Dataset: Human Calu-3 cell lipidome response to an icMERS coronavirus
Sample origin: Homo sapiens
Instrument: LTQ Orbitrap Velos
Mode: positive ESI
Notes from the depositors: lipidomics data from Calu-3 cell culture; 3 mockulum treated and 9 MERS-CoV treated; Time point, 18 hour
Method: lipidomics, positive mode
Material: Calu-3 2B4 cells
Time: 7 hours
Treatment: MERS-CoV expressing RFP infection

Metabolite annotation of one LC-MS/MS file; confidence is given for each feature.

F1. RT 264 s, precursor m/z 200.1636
Dominant [70-100%]: 183.138 [C11H19O2+ loss of NH3] 200.164 [C11H22NO2+ precursor] | Major [30-70%]: 147.117 [C11H15+ loss of 2 H2O + NH3] 137.132 [C10H17+ loss of CH5NO2] | Minor [10-30%]: 165.127 [C11H17O+ loss of H2O + NH3] 95.085 [C7H11+] 182.154 [C11H20NO+ loss of H2O] | Trace [0-10%]: 155.143 [C10H19O+ loss of CH3NO] 123.117 [C9H15+ loss of C2H7NO2] 107.085 [C8H11+ loss of C3H11NO2] 121.101 [C9H13+ loss of C2H9NO2] 105.070 [C8H9+ loss of C3H13NO2] 151.112 [C10H15O+ loss of CH7NO] 133.101
Call: The ion is C11H22NO2+.

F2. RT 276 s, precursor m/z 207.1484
Dominant [70-100%]: 207.149 [C12H19N2O+ precursor] | Major [30-70%]: 190.122 [C12H16NO+ loss of NH3] | Minor [10-30%]: 149.096 [C10H13O+ loss of C2H6N2] 189.091 161.132 164.930 189.127 | Trace [0-10%]: 165.113 133.101 [C10H13+ loss of C2H6N2O] 161.096 [C11H13O+ loss of CH6N2] 147.117 [C11H15+ loss of CH4N2O] 165.128 [C11H17O+ loss of CH2N2] 119.085 [C9H11+ loss of C3H8N2O] 171.116
Call: Tentative composition C12H19N2O+.

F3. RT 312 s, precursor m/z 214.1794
Dominant [70-100%]: 197.153 [C12H21O2+ loss of NH3] 95.085 [C7H11+] | Major [30-70%]: 161.132 [C12H17+ loss of 2 H2O + NH3] 214.180 [C12H24NO2+ precursor] 151.148 [C11H19+ loss of CH5NO2] 109.101 [C8H13+] | Minor [10-30%]: 121.101 [C9H13+ loss of C3H11NO2] 196.169 [C12H22NO+ loss of H2O] 179.143 [C12H19O+ loss of H2O + NH3] 169.158 [C11H21O+ loss of CH3NO] 119.085 [C9H11+ loss of C3H13NO2] 133.101 [C10H13+ loss of C2H11NO2] | Trace [0-10%]: 97.064 [C6H9O+] 135.117 [C10H15+ loss of C2H9NO2]
Call: The ion is C12H24NO2+.

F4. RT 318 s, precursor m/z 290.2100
Dominant [70-100%]: 290.211 [C18H28NO2+ precursor] 273.184 [C18H25O2+ loss of NH3] | Minor [10-30%]: 255.174 [C18H23O+ loss of H2O + NH3] | Trace [0-10%]: 245.189 [C17H25O+ loss of CH3NO] 161.096 [C11H13O+] 170.117 [C9H16NO2+] 237.164 [C18H21+ loss of 2 H2O + NH3] 175.111 [C12H15O+] 163.111 [C11H15O+] 272.200 [C18H26NO+ loss of H2O] 189.127 [C13H17O+] 128.953 145.101 [C11H13+] 131.085
Call: The ion is C18H28NO2+.

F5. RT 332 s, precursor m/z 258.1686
Dominant [70-100%]: 223.133 [C13H19O3+ loss of H2O + NH3] 113.059 [C6H9O2+] 241.144 [C13H21O4+ loss of NH3] | Major [30-70%]: 111.080 [C7H11O+] | Minor [10-30%]: 195.138 [C12H19O2+ loss of CH5NO2] 223.170 | Trace [0-10%]: 241.198 240.196 187.148 223.934 103.032
Call: The ion is C13H24NO4+.

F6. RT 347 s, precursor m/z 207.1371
Dominant [70-100%]: 189.127 [C13H17O+ loss of H2O] | Major [30-70%]: 171.083 | Minor [10-30%]: 161.081 147.127 165.113 149.145 | Trace [0-10%]: 179.162 163.153 190.079 123.108 151.147 109.073 121.083 125.059
Call: The ion is C13H19O2+.

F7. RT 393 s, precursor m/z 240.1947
Dominant [70-100%]: 223.169 [C14H23O2+ loss of NH3] | Major [30-70%]: 205.158 [C14H21O+ loss of H2O + NH3] 240.195 [C14H26NO2+ precursor] 177.164 [C13H21+ loss of CH5NO2] | Minor [10-30%]: 187.148 [C14H19+ loss of 2 H2O + NH3] 121.101 [C9H13+] 95.085 [C7H11+] 97.064 [C6H9O+] 135.117 [C10H15+] 147.117 [C11H15+ loss of C3H11NO2] 195.174 [C13H23O+ loss of CH3NO] | Trace [0-10%]: 119.085 [C9H11+] 109.101 [C8H13+] 107.085 [C8H11+]
Call: The ion is C14H26NO2+.

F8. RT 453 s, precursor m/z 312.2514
Dominant [70-100%]: 277.216 [C18H29O2+ loss of H2O + NH3] | Major [30-70%]: 295.227 [C18H31O3+ loss of NH3] | Minor [10-30%]: 161.132 [C12H17+] 259.205 [C18H27O+ loss of 2 H2O + NH3] 95.085 [C7H11+] 128.953 109.101 [C8H13+] 294.241 [C18H32NO2+ loss of H2O] 165.127 [C11H17O+] 121.100 [C9H13+] | Trace [0-10%]: 196.141 149.133 [C11H17+] 107.085 [C8H11+] 123.117 [C9H15+]
Call: The ion is C18H34NO3+.

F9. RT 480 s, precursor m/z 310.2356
Dominant [70-100%]: 293.211 [C18H29O3+ loss of NH3] | Major [30-70%]: 275.200 [C18H27O2+ loss of H2O + NH3] 310.235 [C18H32NO3+ precursor] | Minor [10-30%]: 247.205 [C17H27O+ loss of CH5NO2] | Trace [0-10%]: 257.189 [C18H25O+ loss of 2 H2O + NH3] 292.226 [C18H30NO2+ loss of H2O] 265.216 [C17H29O2+ loss of CH3NO] 109.101 [C8H13+] 229.195 [C17H25+ loss of CH7NO3] 167.106 [C10H15O2+] 177.127 [C12H17O+] 128.953 133.101 [C10H13+] 163.112 [C11H15O+]
Call: The ion is C18H32NO3+.
Ranked candidates for C18H28O3 [M+NH4]+: FA 18:4+1O, CCC=CCC1C(=O)C=CC1CCCCCCCC(=O)O (11%); not listed (89%)

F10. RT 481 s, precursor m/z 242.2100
Dominant [70-100%]: 225.185 [C14H25O2+ loss of NH3] | Major [30-70%]: 242.211 [C14H28NO2+ precursor] 189.164 [C14H21+ loss of 2 H2O + NH3] 207.174 [C14H23O+ loss of H2O + NH3] | Minor [10-30%]: 179.179 [C13H23+ loss of CH5NO2] 109.101 [C8H13+] 123.117 [C9H15+] 99.080 [C6H11O+] 97.101 [C7H13+] 197.190 [C13H25O+ loss of CH3NO] 95.085 [C7H11+] 224.201 [C14H26NO+ loss of H2O] | Trace [0-10%]: 133.101 [C10H13+] 151.112
Call: The ion is C14H28NO2+.

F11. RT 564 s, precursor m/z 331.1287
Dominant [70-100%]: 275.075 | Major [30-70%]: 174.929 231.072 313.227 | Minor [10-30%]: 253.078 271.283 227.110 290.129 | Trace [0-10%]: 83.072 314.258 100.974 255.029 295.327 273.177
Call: No annotation.

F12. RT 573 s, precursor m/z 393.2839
Dominant [70-100%]: 376.259 [C21H34N3O3+ loss of NH3] | Minor [10-30%]: 337.023 | Trace [0-10%]: 100.111 128.953
Call: The ion is C21H37N4O3+.

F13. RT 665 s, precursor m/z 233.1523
Dominant [70-100%]: 233.153 [C15H21O2+ precursor] | Trace [0-10%]: 135.117 [C10H15+ loss of C5H6O2] 121.101 [C9H13+] 149.059 [C9H9O2+ loss of C6H12] 205.122 [C13H17O2+ loss of C2H4] 95.085 [C7H11+] 149.132 [C11H17+ loss of C4H4O2] 215.143 [C15H19O+ loss of H2O] 109.101 [C8H13+] 151.148 [C11H19+ loss of C4H2O2] 151.032 135.080 [C9H11O+ loss of C6H10O] 191.107 [C12H15O2+ loss of C3H6] 137.132 [C10H17+ loss of C5H4O2]
Call: The ion is C15H21O2+.

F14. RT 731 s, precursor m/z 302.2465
Dominant [70-100%]: 302.247 [C20H32NO+ precursor] 285.221 [C20H29O+ loss of NH3] | Major [30-70%]: 267.210 [C20H27+ loss of H2O + NH3] | Minor [10-30%]: 243.210 [C18H27+ loss of C2H5NO] 201.163 [C15H21+] | Trace [0-10%]: 257.226 [C19H29+ loss of CH3NO] 275.175 187.148 [C14H19+] 201.127 [C14H17O+] 183.117 169.101 145.101 [C11H13+] 187.111 [C13H15O+] 131.085 [C10H11+]
Call: The ion is C20H32NO+.

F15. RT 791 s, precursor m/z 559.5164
Dominant [70-100%]: 542.492 [C36H64NO2+ loss of NH3] 524.482 [C36H62NO+ loss of H2O + NH3] | Major [30-70%]: 416.388 [C28H50NO+] 525.465 430.404 [C29H52NO+] | Minor [10-30%]: 507.455 559.518 [C36H67N2O2+ precursor] 444.420 [C30H54NO+] 399.361 [C28H47O+] 402.372 [C27H48NO+] 245.226 [C18H29+] | Trace [0-10%]: 413.376 [C29H49O+] 263.236 [C18H31O+] 119.085 [C9H11+]
Call: Tentative composition C36H67N2O2+.

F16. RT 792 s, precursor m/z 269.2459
Dominant [70-100%]: 109.101 [C8H13+] 123.117 [C9H15+] | Major [30-70%]: 137.132 [C10H17+] 191.179 [C14H23+ loss of C3H10O2] 149.132 163.148 233.226 [C17H29+ loss of 2 H2O] 127.111 [C8H15O+] 251.200 111.117 [C8H15+] 95.085 [C7H11+] 151.148 [C11H19+] | Minor [10-30%]: 135.117 [C10H15+] 147.080
Call: The ion is C17H33O2+.

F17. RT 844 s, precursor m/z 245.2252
Dominant [70-100%]: 245.226 [C18H29+ precursor] | Minor [10-30%]: 161.132 [C12H17+ loss of C6H12] 133.101 [C10H13+] 147.117 [C11H15+ loss of C7H14] 175.148 [C13H19+ loss of C5H10] | Trace [0-10%]: 163.148 [C12H19+ loss of C6H10] 189.163 [C14H21+ loss of C4H8] 119.085 [C9H11+] 121.101 [C9H13+] 149.132 [C11H17+ loss of C7H12] 135.117 [C10H15+] 95.085 [C7H11+] 105.069 [C8H9+] 109.101 [C8H13+]
Call: The ion is C18H29+.

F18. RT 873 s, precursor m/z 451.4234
Dominant [70-100%]: 226.216 [C14H28NO+] | Major [30-70%]: 191.179 [C14H23+] 209.189 [C14H25O+] | Minor [10-30%]: 395.101 | Trace [0-10%]: 135.117 [C10H15+] 114.091 [C6H12NO+] 109.101 [C8H13+] 121.101 [C9H13+] 416.356 97.100 [C7H13+] 166.875 142.122 [C8H16NO+] 128.107 [C7H14NO+] 356.180
Call: The ion is C28H55N2O2+.

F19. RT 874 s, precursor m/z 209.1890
Dominant [70-100%]: 209.190 [C14H25O+ precursor] | Minor [10-30%]: 191.179 [C14H23+ loss of H2O] 135.117 [C10H15+ loss of C4H10O] | Trace [0-10%]: 109.101 [C8H13+] 121.101 [C9H13+ loss of C5H12O] 95.085 [C7H11+] 97.101 [C7H13+] 111.080 [C7H11O+ loss of C7H14] 97.064 [C6H9O+] 111.117 [C8H15+ loss of C6H10O] 149.132 [C11H17+ loss of C3H8O] 125.096 [C8H13O+ loss of C6H12] 139.112 [C9H15O+ loss of C5H10] 123.117 [C9H15+ loss of C5H10O]
Call: The ion is C14H25O+. Possibly an in-source product of F18.

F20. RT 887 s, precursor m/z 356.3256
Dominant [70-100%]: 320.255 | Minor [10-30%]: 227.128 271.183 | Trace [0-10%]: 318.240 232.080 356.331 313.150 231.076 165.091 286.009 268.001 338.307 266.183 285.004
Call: Unassigned.

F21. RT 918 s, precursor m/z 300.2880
Dominant [70-100%]: 283.262 [C18H35O2+ loss of NH3] | Minor [10-30%]: 265.267 282.319 | Trace [0-10%]: 247.270 264.278 183.220
Call: The ion is C18H38NO2+.

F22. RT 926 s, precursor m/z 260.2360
Dominant [70-100%]: 260.237 [C18H30N+ precursor] | Minor [10-30%]: 190.159 [C13H20N+ loss of C5H10] 204.174 [C14H22N+ loss of C4H8] 109.101 [C8H13+] 95.085 [C7H11+] 123.116 [C9H15+] | Trace [0-10%]: 176.143 [C12H18N+ loss of C6H12] 137.132 [C10H17+] 218.190 [C15H24N+ loss of C3H6] 173.132 [C13H17+ loss of C5H13N] 162.127 [C11H16N+ loss of C7H14] 159.116 [C12H15+] 145.101 [C11H13+] 178.158 [C12H20N+ loss of C6H10]
Call: The ion is C18H30N+.

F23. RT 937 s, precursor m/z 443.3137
Dominant [70-100%]: 397.309 [C27H41O2+ loss of CH2O2] | Major [30-70%]: 443.315 [C28H43O4+ precursor] | Minor [10-30%]: 189.163 [C14H21+] 235.169 [C15H23O2+] 425.304 [C28H41O3+ loss of H2O] 327.231 [C22H31O2+] | Trace [0-10%]: 210.185 177.163 [C13H21+] 209.153 [C13H21O2+] 163.148 [C12H19+] 223.169 [C14H23O2+] 351.304 [C26H39+ loss of C2H4O4] 161.133 341.247
Call: The ion is C28H43O4+.

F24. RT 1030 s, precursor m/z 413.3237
Dominant [70-100%]: 269.211 [C16H29O3+] | Major [30-70%]: 287.221 [C16H31O4+] 341.268 [C20H37O4+ loss of C4H8O] 323.258 [C20H35O3+ loss of C4H10O2] | Minor [10-30%]: 223.205 [C15H27O+] 205.195 [C15H25+] 251.200 [C16H27O2+] | Trace [0-10%]: 305.247 109.101 [C8H13+] 149.132 [C11H17+] 413.323 [C24H45O5+ precursor] 135.117 395.317 123.117
Call: Tentative composition C24H45O5+.

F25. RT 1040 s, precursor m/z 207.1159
Dominant [70-100%]: 207.116 [C16H15+ precursor] | Major [30-70%]: 129.070 [C10H9+ loss of C6H6] | Minor [10-30%]: 91.054 [C7H7+] | Trace [0-10%]: 178.078 [C14H10+•] 179.085 [C14H11+ loss of C2H4] 164.930 165.113
Call: The ion is C16H15+.

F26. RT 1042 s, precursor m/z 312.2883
Dominant [70-100%]: 284.294 [C18H38NO+ loss of CO] | Major [30-70%]: 312.289 [C19H38NO2+ precursor] | Trace [0-10%]: 295.263 [C19H35O2+ loss of NH3] 267.268 [C18H35O+ loss of CH3NO] 111.116 [C8H15+] 277.252 [C19H33O+ loss of H2O + NH3] 141.127 [C9H17O+] 97.101 [C7H13+] 95.085 [C7H11+] 123.117 [C9H15+] 109.101 259.241 121.101 270.279
Call: The ion is C19H38NO2+.

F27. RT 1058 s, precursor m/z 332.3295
Dominant [70-100%]: 332.330 [C23H42N+ precursor] | Minor [10-30%]: 240.268 [C16H34N+ loss of C7H8] 91.054 [C7H7+]
Call: Benzyl-dimethyl-tetradecylammonium, CCCCCCCCCCCCCC[N+](C)(C)Cc1ccccc1 or a close isomer (C23H42N, [M]+).
Ranked candidates for C23H42N [M]+: Benzyl-dimethyl-tetradecylammonium, CCCCCCCCCCCCCC[N+](C)(C)Cc1ccccc1 (97%); not listed (3%)

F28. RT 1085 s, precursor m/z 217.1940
Dominant [70-100%]: 217.195 [C16H25+ precursor] | Trace [0-10%]: 133.101 [C10H13+ loss of C6H12] 161.132 [C12H17+ loss of C4H8] 147.117 [C11H15+ loss of C5H10] 135.117 [C10H15+ loss of C6H10] 155.070 119.085 [C9H11+ loss of C7H14] 121.101 [C9H13+ loss of C7H12] 175.148 [C13H19+ loss of C3H6] 173.080 95.085 [C7H11+] 109.101 [C8H13+] 111.044 105.070 [C8H9+]
Call: The ion is C16H25+.

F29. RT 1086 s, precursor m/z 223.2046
Dominant [70-100%]: 223.205 [C15H27O+ precursor] | Minor [10-30%]: 205.195 [C15H25+ loss of H2O] | Trace [0-10%]: 149.132 [C11H17+ loss of C4H10O] 109.101 [C8H13+] 207.032 135.117 [C10H15+ loss of C5H12O] 123.116 [C9H15+] 121.101 [C9H13+] 145.064 95.085 [C7H11+] 97.064 [C6H9O+] 97.101 [C7H13+] 111.080 [C7H11O+] 125.096 [C8H13O+ loss of C7H14]
Call: Ion C15H27O+, likely [M+H]+ of C15H26O; structure open.

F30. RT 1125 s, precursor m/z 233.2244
Dominant [70-100%]: 233.226 [C17H29+ precursor] | Minor [10-30%]: 95.085 [C7H11+] | Trace [0-10%]: 135.117 [C10H15+ loss of C7H14] 121.101 [C9H13+] 109.101 [C8H13+] 149.132 [C11H17+ loss of C6H12] 151.148 [C11H19+ loss of C6H10] 137.132 [C10H17+ loss of C7H12] 123.117 [C9H15+] 163.148 [C12H19+ loss of C5H10] 177.164 [C13H21+ loss of C4H8] 107.085 [C8H11+] 191.179 [C14H23+ loss of C3H6] 93.069 [C7H9+]
Call: The ion is C17H29+.
Ranked candidates for C17H30O [M+H-H2O]+: heptadeca-7,9,12-trien-6-ol, CCCCC=CCC=CC=CC(O)CCCCC (15%); C=CCCCCCC(O)C=CC=CCCCCC (in silico) (3%); not listed (82%)

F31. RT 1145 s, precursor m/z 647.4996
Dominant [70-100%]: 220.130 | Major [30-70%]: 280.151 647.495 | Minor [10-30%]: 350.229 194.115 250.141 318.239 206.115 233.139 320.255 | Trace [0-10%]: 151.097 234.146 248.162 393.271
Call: No annotation.

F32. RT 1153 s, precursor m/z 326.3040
Dominant [70-100%]: 298.310 [C19H40NO+ loss of CO] 326.304 [C20H40NO2+ precursor] | Trace [0-10%]: 284.294 [C18H38NO+ loss of C2H2O] 267.163 97.101
Call: The ion is C20H40NO2+.

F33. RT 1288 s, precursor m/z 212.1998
Dominant [70-100%]: 212.201 [C13H26NO+ precursor] 177.163 [C13H21+ loss of H2O + NH3] | Major [30-70%]: 97.101 [C7H13+] 195.174 [C13H23O+ loss of NH3] 114.091 [C6H12NO+ loss of C7H14] | Minor [10-30%]: 121.101 100.075 [C5H10NO+] 95.085 [C7H11+] 135.117 [C10H15+ loss of C3H11NO] 128.107 [C7H14NO+ loss of C6H12] 111.116 [C8H15+] 125.096 [C8H13O+ loss of C5H13N] 111.080 [C7H11O+] 107.085 [C8H11+]
Call: The ion is C13H26NO+.
